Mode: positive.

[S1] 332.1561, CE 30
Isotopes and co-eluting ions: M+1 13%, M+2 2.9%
60.0559	6
70.0652	17	C4H8N+
112.0869	6	C5H10N3+
115.0867	5	C5H11N2O+
116.0706	9	C5H10NO2+
158.0925	15	C6H12N3O2+
175.1191	35	C6H15N4O2+
201.0990	4	C7H13N4O3+
314.0852	6
332.1573	100	precursor
Annotation?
Likely formula C12H21N5O6 ([M+H]+, ion C12H22N5O6+). (p = 0.98). It comes off at 8.6 min.

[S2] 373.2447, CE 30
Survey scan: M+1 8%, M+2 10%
58.0654	4	C3H8N+
70.0652	9	C4H8N+
84.0813	7	C5H10N+
88.0761	10	C4H10NO+
100.0759	24	C5H10NO+
158.0811	6	C7H12NO3+
245.1496	8	C11H21N2O4+
314.1700	4
343.2340	22	C16H31N4O4+
373.2446	100	precursor
What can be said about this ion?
The ion is C17H33N4O5+. (p = 0.93). It comes off at 8.7 min.

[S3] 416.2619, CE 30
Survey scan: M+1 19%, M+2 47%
70.0652	7	C4H8N+
116.0706	5	C5H10NO2+
129.0658	6	C5H9N2O2+
158.0926	8	C6H12N3O2+
175.1192	15	C6H15N4O2+
196.1446	11	C10H18N3O+
197.1286	12	C10H17N2O2+
214.1551	7	C10H20N3O2+
398.2513	7	C17H32N7O4+
416.2614	100	precursor
What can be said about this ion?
The ion is C17H34N7O5+. Likely class: Polypeptides. (p = 0.99). It comes off at 8.7 min.

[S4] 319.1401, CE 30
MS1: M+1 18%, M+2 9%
110.0713	46	C5H8N3+
130.0498	7
136.0759	14	C8H10NO+
147.0764	15
156.0769	100	C6H10N3O2+
200.1027	5
228.1131	5	C13H14N3O+
273.1348	6	C14H17N4O2+
301.1285	26
319.1398	42	precursor
Which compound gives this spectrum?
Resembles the [M+H]+ spectrum of Ser-His (NC(CO)C(=O)NC(Cc1cnc[nH]1)C(=O)O, m/z 243.1088); the precursor differs by +C6H4. That gives C15H18N4O4 ([M+H]+). Treat the relationship as a lead only. It comes off at 8.7 min.

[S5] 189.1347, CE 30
70.0652	62	C4H8N+
72.0808	6	C4H10N+
74.0713	47
115.0867	11	C5H11N2O+
116.0706	60	C5H10NO2+ (piece *CCCC(N)C(=O)O)
133.0970	7	C5H13N2O2+ (piece *NCCCC(N)C(=O)O)
144.1131	28	C6H14N3O+
158.0925	14	C6H12N3O2+
172.1081	14	C7H14N3O2+
189.1348	100	precursor
Which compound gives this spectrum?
Level 2: Targinine | C7H16N4O2 | [M+H]+ | CN=C(N)NCCCC(N)C(=O)O. Class: Organic acids and derivatives / Carboxylic acids and derivatives. It comes off at 8.7 min.

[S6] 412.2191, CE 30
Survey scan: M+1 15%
86.0969	20	C5H12N+
109.0759	4	C6H9N2+
124.0870	42	C6H10N3+
170.0925	100	C7H12N3O2+
215.1398	3
235.1192	6	C11H15N4O2+
263.1141	7	C12H15N4O3+
281.1242	12	C12H17N4O4+
299.1352	12	C12H19N4O5+
412.2192	77	precursor
Annotation?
Likely formula C18H29N5O6 ([M+H]+, ion C18H30N5O6+). Likely class: Polypeptides. (p = 0.93). It comes off at 8.7 min.
Possible structures for C18H29N5O6 [M+H]+ (probability): CCC(C)C(N)C(=O)NC(CCC(=O)O)C(=O)NC(Cc1cn(C)cn1)C(=O)O (in silico) (0.08) | CC(C)CC(N)C(=O)NC(CCC(=O)O)C(=O)NC(Cc1cn(C)cn1)C(=O)O (in silico) (0.06) | other (0.86)

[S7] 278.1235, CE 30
84.0449	42	C4H6NO+
85.0481	26
129.1022	23
130.0500	31	C5H8NO3+
131.0536	26
147.1129	25
148.0606	47	C5H10NO4+
149.0643	45
242.1026	32	C11H16NO5+
260.1133	100	C11H18NO6+
Identity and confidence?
Likely formula C11H19NO7 ([M+H]+, ion C11H20NO7+). (p = 0.98). It comes off at 8.7 min.

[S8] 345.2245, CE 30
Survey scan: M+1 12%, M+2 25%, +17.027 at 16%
60.0559	5
70.0653	8	C4H8N+
72.0809	12	C4H10N+
116.0708	6	C5H10NO2+
143.1181	19	C7H15N2O+
158.0928	6	C6H12N3O2+
171.1131	4
175.1192	26	C6H15N4O2+
310.1887	4
345.2243	100	precursor
What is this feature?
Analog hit: isoleucylarginine | CCC(C)C(N)C(=O)NC(CCCN=C(N)N)C(=O)O | [M+H]+ | delta +57.0215 | +C2H3NO. That gives C14H28N6O4 ([M+H]+). Treat the relationship as a lead only. It comes off at 8.7 min.

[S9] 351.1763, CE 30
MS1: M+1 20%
84.0812	15	C5H10N+
110.0605	7	C6H8NO+
128.0707	47	C6H10NO2+
130.0864	7	C6H12NO2+
267.1341	100	C13H19N2O4+
279.1345	7	C14H19N2O4+
297.1447	21	C14H21N2O5+
315.1554	29	C14H23N2O6+
333.1659	58	C14H25N2O7+
351.1751	44	precursor
What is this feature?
Likely formula C14H26N2O8 ([M+H]+, ion C14H27N2O8+). (p = 0.99). It comes off at 8.8 min.

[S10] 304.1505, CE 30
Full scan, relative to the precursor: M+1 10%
84.0813	100	C5H10N+
130.0864	32	C6H12NO2+
147.1130	79	C6H15N2O2+
199.1079	21	C9H15N2O3+
216.1345	21	C9H18N3O3+
240.1342	18	C11H18N3O3+
262.1400	14	C10H20N3O5+
286.1397	16	C12H20N3O5+
287.1352	6
304.1512	99	precursor
Best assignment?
Likely formula C12H21N3O6 ([M+H]+, ion C12H22N3O6+). (p = 0.98). It comes off at 8.8 min.

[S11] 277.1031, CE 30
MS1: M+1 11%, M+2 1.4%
84.0449	69	C4H6NO+
102.0551	28	C4H8NO2+ (piece *CCC(N)C(=O)O)
130.0500	61	C5H8NO3+ (piece *C(=O)CCC(N)C(=O)O)
148.0605	100	C5H10NO4+ (piece *NC(CCC(=O)O)C(=O)O)
168.0659	8	C8H10NO3+
196.0607	3	C9H10NO4+
214.0711	12	C9H12NO5+
260.0767	13	C10H14NO7+
277.1031	35	precursor
Identity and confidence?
Putatively .gamma.-Glutamyl-L-glutamic Acid (C10H16N2O7, [M+H]+): NC(CCC(=O)NC(CCC(=O)O)C(=O)O)C(=O)O. It comes off at 8.8 min.

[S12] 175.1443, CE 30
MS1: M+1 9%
84.0813	100	C5H10N+
130.0864	86	C6H12NO2+
130.1227	19	C7H16NO+
158.1176	4	C8H16NO2+
175.1443	61	precursor
Best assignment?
Likely formula C8H18N2O2 ([M+H]+, ion C8H19N2O2+). Likely class: Carboxylic acids and derivatives. (p = 0.81). It comes off at 8.8 min.
Possible structures for C8H18N2O2 [M+H]+ (probability): N6,N6-Dimethyllysine, CN(C)CCCCC(N)C(=O)O (0.38) | 2-amino-6-(ethylamino)hexanoic acid, CCNCCCCC(N)C(=O)O (0.05) | other (0.57)

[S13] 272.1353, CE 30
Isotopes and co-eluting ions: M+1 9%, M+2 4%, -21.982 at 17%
70.0288	9	C3H4NO+
70.0651	3	C4H8N+
71.0492	5	C4H7O+
115.0503	9	C4H7N2O2+
167.0817	3	C8H11N2O2+
185.0923	7	C8H13N2O3+
212.1032	4	C9H14N3O3+
213.0871	20	C9H13N2O4+
255.1089	6	C10H15N4O4+
272.1356	100	precursor
What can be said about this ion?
Likely formula C10H17N5O4 ([M+H]+, ion C10H18N5O4+). Likely class: Carboxylic acids and derivatives. (p = 0.97). It comes off at 8.8 min.

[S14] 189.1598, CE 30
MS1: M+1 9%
60.0810	55	C3H10N+
84.0813	99	C5H10N+
130.0864	100	C6H12NO2+
144.1386	4	C8H18NO+
189.1599	78	precursor
Which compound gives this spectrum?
The ion is C9H21N2O2+. (p = 1.00). It comes off at 8.8 min.

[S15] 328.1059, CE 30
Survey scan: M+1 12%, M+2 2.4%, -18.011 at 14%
149.0269	14	C5H9O3S+
166.0864	15	C9H12NO2+
180.0657	41	C9H10NO3+
210.0762	41	C10H12NO4+
228.0867	15	C10H14NO5+
244.0641	100	C10H14NO4S+
274.0749	19	C11H16NO5S+
292.0850	44	C11H18NO6S+
292.1190	15
310.1292	38
Identity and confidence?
Likely formula C11H21NO8S ([M+H]+, ion C11H22NO8S+). Likely class: Carboxylic acids and derivatives. (p = 0.92). It comes off at 8.8 min.

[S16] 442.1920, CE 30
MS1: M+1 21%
70.0652	11	C4H8N+
72.0808	13	C4H10N+
85.0289	11	C4H5O2+
86.0969	9	C5H12N+
118.0862	14	C5H12NO2+
130.0863	9	C6H12NO2+
216.1233	23	C10H18NO4+
244.1183	27	C11H18NO5+
262.1286	100	C11H20NO6+
424.1815	52	C17H30NO11+
Annotation?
The ion is C17H32NO12+. (p = 1.00). It comes off at 8.8 min.

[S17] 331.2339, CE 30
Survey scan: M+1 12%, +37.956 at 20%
70.0653	15	C4H8N+
84.0813	42	C5H10N+
86.0969	64	C5H12N+
129.1023	58	C6H13N2O+
130.0866	39	C6H12NO2+
147.1129	100	C6H15N2O2+
157.1338	20	C8H17N2O+
200.1400	11	C9H18N3O2+
218.1501	56	C9H20N3O3+
232.1403	30
What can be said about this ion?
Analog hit: isoleucylisoleucyllysine | CCC(C)C(N)C(=O)NC(C(=O)NC(CCCCN)C(=O)O)C(C)CC | [M+H]+ | delta -42.0470 | -C3H6. Formula C15H30N4O4, [M+H]+. The formula is firmer than the structure. It comes off at 8.9 min.

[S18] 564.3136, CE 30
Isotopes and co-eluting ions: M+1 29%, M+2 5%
84.0813	11	C5H10N+
101.0713	8	C4H9N2O+
120.0809	62	C8H10N+
129.1022	11	C6H13N2O+
165.1023	10	C9H13N2O+
257.1614	7	C11H21N4O3+
258.1453	14	C11H20N3O4+
276.1335	10	C12H16N6O2+•
422.2414	7
564.3164	100	precursor
Identity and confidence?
Likely formula C26H41N7O7 ([M+H]+, ion C26H42N7O7+). Likely class: Polypeptides. (p = 0.98). It comes off at 8.9 min.
Possible structures for C26H41N7O7 [M+H]+ (probability): CC(N)C(=O)NC(C)C(=O)NC(Cc1ccccc1)C(=O)NC(CCC(N)=O)C(=O)NC(CCCCN)C(=O)O (in silico) (0.21) | other (0.79)

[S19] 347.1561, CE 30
72.0809	60	C4H10N+
84.0813	58	C5H10N+
86.0969	28	C5H12N+
101.0710	31	C4H9N2O+
129.1024	59	C6H13N2O+
130.0864	55	C6H12NO2+
133.0609	50	C4H9N2O3+
147.1129	98	C6H15N2O2+
173.1287	100	C8H17N2O2+
201.0874	31	C8H13N2O4+
Identity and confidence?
Likely formula C13H22N4O7 ([M+H]+, ion C13H23N4O7+). (p = 0.99). It comes off at 8.9 min.

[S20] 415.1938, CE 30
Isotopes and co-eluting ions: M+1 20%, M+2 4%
70.0652	78	C4H8N+
72.0808	8	C4H10N+
147.0766	16	C5H11N2O3+
155.0817	23	C7H11N2O2+
261.1193	15	C9H17N4O5+
269.1253	30	C11H17N4O4+
270.1082	10	C11H16N3O5+
287.1351	8	C11H19N4O5+
398.1678	19	C16H24N5O7+
415.1935	100	precursor
What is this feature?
Likely formula C16H26N6O7 ([M+H]+, ion C16H27N6O7+). Likely class: Polypeptides. (p = 1.00). It comes off at 8.9 min.
Possible structures for C16H26N6O7 [M+H]+ (probability): NC(=O)CCC(NC(=O)C(CC(N)=O)NC(=O)CNC(=O)C1CCCN1)C(=O)O (in silico) (0.20) | other (0.80)

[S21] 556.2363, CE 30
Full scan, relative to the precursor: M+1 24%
70.0652	4
83.0609	5	C4H7N2+
110.0713	100	C5H8N3+
167.0927	9	C7H11N4O+
195.0878	26	C8H11N4O2+
292.1041	6	C12H14N5O4+
310.1150	9	C12H16N5O5+
425.1415	10	C16H21N6O8+
538.2259	10	C22H32N7O9+
556.2363	89	precursor
Best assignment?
Likely formula C22H33N7O10 ([M+H]+, ion C22H34N7O10+). Likely class: Polypeptides. (p = 0.98). It comes off at 8.9 min.
Possible structures for C22H33N7O10 [M+H]+ (probability): CC(C)CC(NC(=O)C(CC(=O)O)NC(=O)C(CC(=O)O)NC(=O)CNC(=O)C(N)Cc1cnc[nH]1)C(=O)O (in silico) (0.08) | CCC(C)C(NC(=O)C(CC(=O)O)NC(=O)C(CC(=O)O)NC(=O)CNC(=O)C(N)Cc1cnc[nH]1)C(=O)O (in silico) (0.06) | other (0.86)

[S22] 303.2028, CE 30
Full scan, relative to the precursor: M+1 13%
72.0808	20	C4H10N+
84.0813	28	C5H10N+
129.1023	78	C6H13N2O+
130.0864	33	C6H12NO2+
140.0707	4	C7H10NO2+
147.1130	52	C6H15N2O2+
157.0973	8	C7H13N2O2+
184.0604	5
202.0712	14
303.2028	100	precursor
Annotation?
Likely formula C13H26N4O4 ([M+H]+, ion C13H27N4O4+). Likely class: Polypeptides. (p = 0.99). It comes off at 8.9 min.
Possible structures for C13H26N4O4 [M+H]+ (probability): glycylvalyllysine, CC(C)C(NC(=O)CN)C(=O)NC(CCCCN)C(=O)O (0.48) | other (0.52)

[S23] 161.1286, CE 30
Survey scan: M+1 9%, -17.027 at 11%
72.0808	65
84.0813	100	C5H10N+
98.0966	10	C6H12N+
116.1070	4	C6H14NO+
126.0914	4
130.0864	53	C6H12NO2+
144.1020	23	C7H14NO2+
161.1286	18	precursor
Annotation?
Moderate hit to N-Methyllysine, C(CCCC(N)C(=O)O)NC; C7H16N2O2 as [M+H]+. The formula is firmer than the structure. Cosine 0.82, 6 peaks. It comes off at 8.9 min.

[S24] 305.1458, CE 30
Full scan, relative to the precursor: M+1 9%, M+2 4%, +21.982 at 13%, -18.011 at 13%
74.0600	23	C3H8NO+
84.0812	48	C5H10N+
130.0501	44	C5H8NO3+
131.0814	22	C5H11N2O2+
133.0608	77	C4H9N2O3+
145.0973	53	C6H13N2O2+
147.0765	100	C5H11N2O3+
173.0925	41	C7H13N2O3+
176.0822	48	C9H10N3O+
186.0757	25	C8H12NO4+
Which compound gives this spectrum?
Ion formula probably C11H21N4O6+. (p = 0.89). It comes off at 9.0 min.
Possible structures for C11H20N4O6 [M+H]+ (probability): Ser-Ala-Gln, CC(NC(=O)C(N)CO)C(=O)NC(CCC(N)=O)C(=O)O (0.19) | Thr-Ala-Asn, CC(NC(=O)C(N)C(C)O)C(=O)NC(CC(N)=O)C(=O)O (0.09) | Thr-Gly-Gln, CC(O)C(N)C(=O)NCC(=O)NC(CCC(N)=O)C(=O)O (0.06) | Ala-Ser-Gln, CC(N)C(=O)NC(CO)C(=O)NC(CCC(N)=O)C(=O)O (0.06) | Ala-Thr-Asn, CC(N)C(=O)NC(C(=O)NC(CC(N)=O)C(=O)O)C(C)O (0.05) | other (0.55)

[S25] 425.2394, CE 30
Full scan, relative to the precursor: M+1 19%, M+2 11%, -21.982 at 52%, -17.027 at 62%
84.0813	4	C5H10N+
86.0973	2	C5H12N+
120.0808	4	C8H10N+
191.1183	3	C11H15N2O+
318.2180	7	C18H28N3O2+
320.1981	2
362.2076	25	C19H28N3O4+
380.2184	5	C19H30N3O5+
383.2287	2	C18H31N4O5+
425.2399	100	precursor
What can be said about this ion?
The ion is C20H33N4O6+. (p = 0.99). It comes off at 9.0 min.

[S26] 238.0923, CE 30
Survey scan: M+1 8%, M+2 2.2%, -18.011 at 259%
60.0447	8	C2H6NO+
76.0395	25	C2H6NO2+
88.0397	29	C3H6NO2+
97.0286	34	C5H5O2+
127.0390	8	C6H7O3+
154.0498	5	C7H8NO3+
156.0656	6	C7H10NO3+
174.0761	5	C7H12NO4+
202.0711	66	C8H12NO5+
220.0816	100	C8H14NO6+
Best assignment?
Likely formula C8H15NO7 ([M+H]+, ion C8H16NO7+). Likely class: Carboxylic acids and derivatives. (p = 0.99). It comes off at 9.0 min.

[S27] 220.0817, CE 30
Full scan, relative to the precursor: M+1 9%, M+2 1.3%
60.0446	17	C2H6NO+
76.0394	36	C2H6NO2+
88.0397	56	C3H6NO2+
97.0286	84	C5H5O2+
127.0390	15	C6H7O3+
154.0500	12	C7H8NO3+
156.0656	15	C7H10NO3+
174.0763	11	C7H12NO4+
202.0710	100	C8H12NO5+
220.0816	52	precursor
Which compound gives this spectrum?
The ion is C8H14NO6+. Likely class: Carboxylic acids and derivatives. (p = 1.00) May be an in-source fragment of S26. It comes off at 9.0 min.

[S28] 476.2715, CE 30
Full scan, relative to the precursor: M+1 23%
84.0812	17	C5H10N+
86.0969	13	C5H12N+
129.1022	18	C6H13N2O+
130.0864	9	C6H12NO2+
147.1128	11	C6H15N2O2+
173.1286	29	C8H17N2O2+
201.1233	8	C9H17N2O3+
258.1448	10	C11H20N3O4+
276.1552	9	C11H22N3O5+
476.2727	100	precursor
Best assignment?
Likely formula C20H37N5O8 ([M+H]+, ion C20H38N5O8+). Likely class: Polypeptides. (p = 0.93). It comes off at 9.0 min.
Possible structures for C20H37N5O8 [M+H]+ (probability): CC(C)CC(NC(=O)C(N)CO)C(=O)NC(CCC(=O)O)C(=O)NC(CCCCN)C(=O)O (in silico) (0.06) | CCC(C)C(NC(=O)C(N)CO)C(=O)NC(CCC(=O)O)C(=O)NC(CCCCN)C(=O)O (in silico) (0.04) | CC(C)CC(N)C(=O)NC(CO)C(=O)NC(CCC(=O)O)C(=O)NC(CCCCN)C(=O)O (in silico) (0.03) | other (0.87)

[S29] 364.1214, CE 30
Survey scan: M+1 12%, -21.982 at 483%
70.0651	2
84.0446	1
102.0548	2
124.0372	4	C4H7NNaO2+
143.0316	44	C4H8NaO4+
217.0825	3
244.0791	22	C8H15NNaO6+
245.0758	2
292.1287	3
364.1205	100	precursor
What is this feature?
Likely formula C12H23NO10 ([M+Na]+, ion C12H23NNaO10+). (p = 0.97). It comes off at 9.0 min.

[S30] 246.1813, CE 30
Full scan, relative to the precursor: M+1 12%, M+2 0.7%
55.0546	5	C4H7+
72.0808	63	C4H10N+
84.0812	40	C5H10N+
101.1074	4	C5H13N2+
129.1022	63	C6H13N2O+
130.0864	54	C6H12NO2+
147.1129	88	C6H15N2O2+
228.1708	14	C11H22N3O2+
229.1550	4	C11H21N2O3+
246.1812	100	precursor
Annotation?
The ion is C11H24N3O3+. Likely class: Carboxylic acids and derivatives. (p = 1.00). It comes off at 9.0 min.

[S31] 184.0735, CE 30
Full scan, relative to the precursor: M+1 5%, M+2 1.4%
60.0810	11	C3H10N+
71.0731	1
86.0969	42	C5H12N+
98.9847	1
104.1071	1
124.9999	27	C2H6O4P+
184.0735	100	precursor
Best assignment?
The ion is C5H15NO4P+. (p = 1.00). It comes off at 9.0 min.

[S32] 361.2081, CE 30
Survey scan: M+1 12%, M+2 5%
72.0808	20	C4H10N+
84.0813	86	C5H10N+
86.0969	33	C5H12N+
129.1023	98	C6H13N2O+
130.0864	41	C6H12NO2+
147.1129	81	C6H15N2O2+
187.1079	32	C8H15N2O3+
246.1814	25	C11H24N3O3+
248.1606	32	C10H22N3O4+
361.2076	100	precursor
Best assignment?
Likely formula C15H28N4O6 ([M+H]+, ion C15H29N4O6+). Likely class: Polypeptides. (p = 1.00). It comes off at 9.0 min.
Possible structures for C15H28N4O6 [M+H]+ (probability): aspartylvalyllysine, CC(C)C(NC(=O)C(N)CC(=O)O)C(=O)NC(CCCCN)C(=O)O (0.48) | other (0.52)

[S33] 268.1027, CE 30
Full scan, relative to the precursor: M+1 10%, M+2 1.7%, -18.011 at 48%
88.0397	10	C3H6NO2+
97.0287	21	C5H5O2+
106.0499	17	C3H8NO3+
118.0499	13	C4H8NO3+
130.0500	32	C5H8NO3+
172.0606	18	C7H10NO4+
184.0607	13	C8H10NO4+
202.0712	10	C8H12NO5+
232.0817	67	C9H14NO6+
250.0922	100	C9H16NO7+
What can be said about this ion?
Likely formula C9H17NO8 ([M+H]+, ion C9H18NO8+). (p = 1.00). It comes off at 9.0 min.
Possible structures for C9H17NO8 [M+H]+ (probability): N-(1-Deoxy-1-fructosyl)serine, O=C(O)C(CO)NCC1(O)OC(CO)C(O)C1O (0.10) | other (0.90)

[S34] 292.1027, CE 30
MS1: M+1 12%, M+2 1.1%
84.0449	20	C4H6NO+
97.0287	32	C5H5O2+
114.0550	15	C5H8NO2+
130.0500	21	C5H8NO3+
148.0606	32	C5H10NO4+
160.0607	14	C6H10NO4+
226.0712	44	C10H12NO5+
246.0973	19	C10H16NO6+
274.0921	56	C11H16NO7+
292.1028	100	precursor
What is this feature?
The ion is C11H18NO8+. Likely class: Carboxylic acids and derivatives. (p = 1.00). It comes off at 9.0 min.

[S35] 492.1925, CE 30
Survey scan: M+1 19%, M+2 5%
73.0284	36	C3H5O2+
85.0289	100	C4H5O2+
97.0287	59	C5H5O2+
115.0391	31	C5H7O3+
127.0391	79	C6H7O3+
133.0496	38	C5H9O4+
145.0498	91	C6H9O4+
156.0768	47
259.0818	47	C11H15O7+
295.1027	93	C11H19O9+
Identity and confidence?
Likely formula C17H30O15 ([M+NH4]+, ion C17H34NO15+). Likely class: Organooxygen compounds. (p = 0.94). It comes off at 9.0 min.
Possible structures for C17H30O15 [M+NH4]+ (probability): OCC1OC(O)C(OC2OC(COC3OCC(O)C(O)C3O)C(O)C(O)C2O)C(O)C1O (0.08) | OCC1OC(OC2C(COC3OCC(O)C(O)C3O)OC(O)C(O)C2O)C(O)C(O)C1O (0.04) | other (0.88)

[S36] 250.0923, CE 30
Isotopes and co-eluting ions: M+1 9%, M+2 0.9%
84.0450	17	C4H6NO+
88.0397	17	C3H6NO2+
97.0287	38	C5H5O2+
106.0500	29	C3H8NO3+
118.0499	22	C4H8NO3+
130.0500	51	C5H8NO3+
172.0606	28	C7H10NO4+
184.0608	25	C8H10NO4+
232.0818	90	C9H14NO6+
250.0923	100	precursor
What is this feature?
The ion is C9H16NO7+. (p = 1.00). It comes off at 9.1 min.
Possible structures for C9H17NO8 [M+H-H2O]+ (probability): N-(1-Deoxy-1-fructosyl)serine, O=C(O)C(CO)NCC1(O)OC(CO)C(O)C1O (0.06) | O=C(O)C(CO)NCC(=O)C(O)C(O)C(O)CO (0.05) | O=C(O)C(CO)NCC1(O)OCC(O)C(O)C1O (0.05) | O=CC(NC(CO)C(=O)O)C(O)C(O)C(O)CO (in silico) (0.03) | other (0.81)

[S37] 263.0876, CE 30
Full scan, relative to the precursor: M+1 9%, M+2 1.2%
70.0288	73	C3H4NO+
74.0237	27	C2H4NO2+
84.0449	54	C4H6NO+
88.0397	21	C3H6NO2+
102.0551	55	C4H8NO2+
130.0500	100	C5H8NO3+
148.0606	80	C5H10NO4+
217.0821	68	C8H13N2O5+
245.0761	22	C9H13N2O6+
263.0876	97	precursor
What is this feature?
Likely formula C9H14N2O7 ([M+H]+, ion C9H15N2O7+). (p = 1.00). It comes off at 9.1 min.
Possible structures for C9H14N2O7 [M+H]+ (probability): beta-Asp-Glu, NC(CC(=O)NC(CCC(=O)O)C(=O)O)C(=O)O (0.28) | Asp-Glu, NC(CC(=O)O)C(=O)NC(CCC(=O)O)C(=O)O (0.04) | other (0.68)

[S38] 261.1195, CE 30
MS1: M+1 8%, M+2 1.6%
84.0449	51	C4H6NO+
130.0500	43	C5H8NO3+
133.0609	40	C4H9N2O3+
147.0766	44	C5H11N2O3+
185.0559	58	C7H9N2O4+
226.0825	52	C9H12N3O4+
227.0664	79
243.1091	53	C9H15N4O4+
244.0931	100	C9H14N3O5+
261.1192	50	precursor
Which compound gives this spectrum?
Likely formula C9H16N4O5 ([M+H]+, ion C9H17N4O5+). Likely class: Carboxylic acids and derivatives. (p = 1.00). It comes off at 9.1 min.
Possible structures for C9H16N4O5 [M+H]+ (probability): Asn-Gln, NC(=O)CCC(NC(=O)C(N)CC(N)=O)C(=O)O (0.12) | Glutaminyl-asparagine, NC(=O)CCC(N)C(=O)NC(CC(N)=O)C(=O)O (0.06) | other (0.82)

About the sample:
MS platform: Thermo Q Exactive HF hybrid Orbitrap
Sample: run type: pooled QC; chromatography: HILIC; XBridge BEH Amide (100 x 2.1mm,2.5um); material: Feces
Dataset: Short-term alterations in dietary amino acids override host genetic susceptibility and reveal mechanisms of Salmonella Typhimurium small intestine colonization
